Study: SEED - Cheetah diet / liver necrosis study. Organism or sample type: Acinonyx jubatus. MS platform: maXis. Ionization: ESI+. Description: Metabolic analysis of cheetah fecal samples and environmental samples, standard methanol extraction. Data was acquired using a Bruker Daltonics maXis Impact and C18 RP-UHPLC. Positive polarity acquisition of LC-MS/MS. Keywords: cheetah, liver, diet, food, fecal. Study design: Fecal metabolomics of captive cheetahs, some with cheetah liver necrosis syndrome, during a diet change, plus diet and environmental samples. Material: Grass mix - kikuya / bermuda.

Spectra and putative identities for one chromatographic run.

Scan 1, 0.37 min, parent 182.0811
STRONG (> 15 %)	91.0543 [C7H7+ benzyl/tropylium]; 95.0490 [C6H7O+ (loss of C3H5NO2)]; 107.0486 [C7H7O+ hydroxybenzyl]; 119.0494 [C8H7O+ (loss of CH5NO2)]; 123.0435 [C7H7O2+ (loss of C2H5NO)]; 136.0754 [C8H10NO+ tyrosine immonium]
WEAK (≤ 15 %)	77.0394 [C6H5+ phenyl]; 79.0548; 84.9611; 85.0286; 91.0324; 92.0594; 97.0282; 97.9684; 98.9745; 100.9343; 105.0445; 109.0637; 118.0640; 120.0504; 130.0888; 137.0747; 141.9602; 147.0439; 150.9796; 168.9922
Interpretation: Tyrosine, C9H11NO3, [M+H]+, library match (level 2). SMILES OC(=O)C(N)Cc1ccc(O)cc1 Regioisomers cannot be ruled out by MS2.

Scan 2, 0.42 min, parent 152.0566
STRONG (> 15 %)	110.0341 [C4H4N3O+ (loss of CH2N2)]; 135.0300 [C5H3N4O+ (loss of NH3)]; 152.0569 [C5H6N5O+ precursor]
WEAK (≤ 15 %)	95.0472; 107.0355 [C4H3N4+ (loss of CH3NO)]; 111.0396; 122.0504; 129.0589; 134.9390; 136.0359
Interpretation: Ion formula C5H6N5O+; adduct and structure open. (p = 1.00)

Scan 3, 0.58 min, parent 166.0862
STRONG (> 15 %)	103.0543 [C8H7+ (loss of CH5NO2)]; 120.0810 [C8H10N+ phenylalanine immonium]
WEAK (≤ 15 %)	77.0391; 79.0545 [C6H7+ (loss of C3H5NO2)]; 84.9599; 91.0546 [C7H7+ benzyl/tropylium]; 93.0699 [C7H9+ (loss of C2H3NO2)]; 95.0497 [C6H7O+ (loss of C3H5NO)]; 104.0574; 105.0444; 107.0491 [C7H7O+ (loss of C2H5NO)]; 121.0844
Interpretation: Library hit: Phenylalanine; C9H11NO2; [M+H]+; C(c1ccccc1)C(N)C(=O)O.

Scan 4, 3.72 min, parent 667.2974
STRONG (> 15 %)	166.0863 [C9H12NO2+]; 311.1393 [C18H19N2O3+]; 312.1451; 337.1187 [C19H17N2O4+]; 338.1245 [C16H20NO7+]; 339.1336 [C19H19N2O4+]; 371.1611 [C20H23N2O5+]; 452.2182 [C25H30N3O5+]; 453.2212; 476.1832; 478.1978 [C26H28N3O6+ (loss of C8H15NO4)]; 494.1927 [C26H28N3O7+ (loss of C8H15NO3)]; 510.2236 [C27H32N3O7+ (loss of C7H11NO3)]; 635.2709 [C33H39N4O9+ (loss of CH4O)]; 636.2745
WEAK (≤ 15 %)	140.0716 [C7H10NO2+]; 164.0710 [C9H10NO2+]; 287.1390 [C16H19N2O3+]; 297.1244 [C17H17N2O3+]; 313.1188 [C17H17N2O4+]; 313.1476; 340.1381; 369.1454 [C20H21N2O5+]; 370.1510 [C17H24NO8+]; 434.1704 [C24H24N3O5+]; 458.1718 [C26H24N3O5+]; 459.1784 [C26H25N3O5+•]; 477.1862; 479.2011; 480.2126 [C26H30N3O6+ (loss of C8H13NO4)]; 495.1972 [C23H31N2O10+ (loss of C11H12N2)]; 496.2066 [C26H30N3O7+ (loss of C8H13NO3)]; 511.2256; 599.2497 [C33H35N4O7+ (loss of CH8O3)]; 617.2606 [C33H37N4O8+ (loss of CH6O2)]; 667.2976 [C34H43N4O10+ precursor]
Interpretation: C34H43N4O10+; most likely C34H42N4O10 as [M+H]+. No structure assigned. Class: Tetrapyrroles and derivatives. (p = 0.93).
Candidates for C34H42N4O10 [M+H]+, with the chance of each: COC(=O)C1C(=O)c2c([nH]c(CC3NC(=O)C(C)=C3CCO)c2C)C1c1[nH]c(CC2NC(=O)C(C(O)CO)=C2C)c(C)c1CCC(=O)O (in silico) (16%) | other (84%)

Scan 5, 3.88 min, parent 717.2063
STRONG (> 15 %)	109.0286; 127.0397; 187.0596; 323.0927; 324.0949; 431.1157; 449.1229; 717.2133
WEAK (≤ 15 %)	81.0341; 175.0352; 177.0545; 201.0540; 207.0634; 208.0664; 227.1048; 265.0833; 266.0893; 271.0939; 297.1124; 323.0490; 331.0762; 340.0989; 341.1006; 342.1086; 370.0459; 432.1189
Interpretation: Unknown.
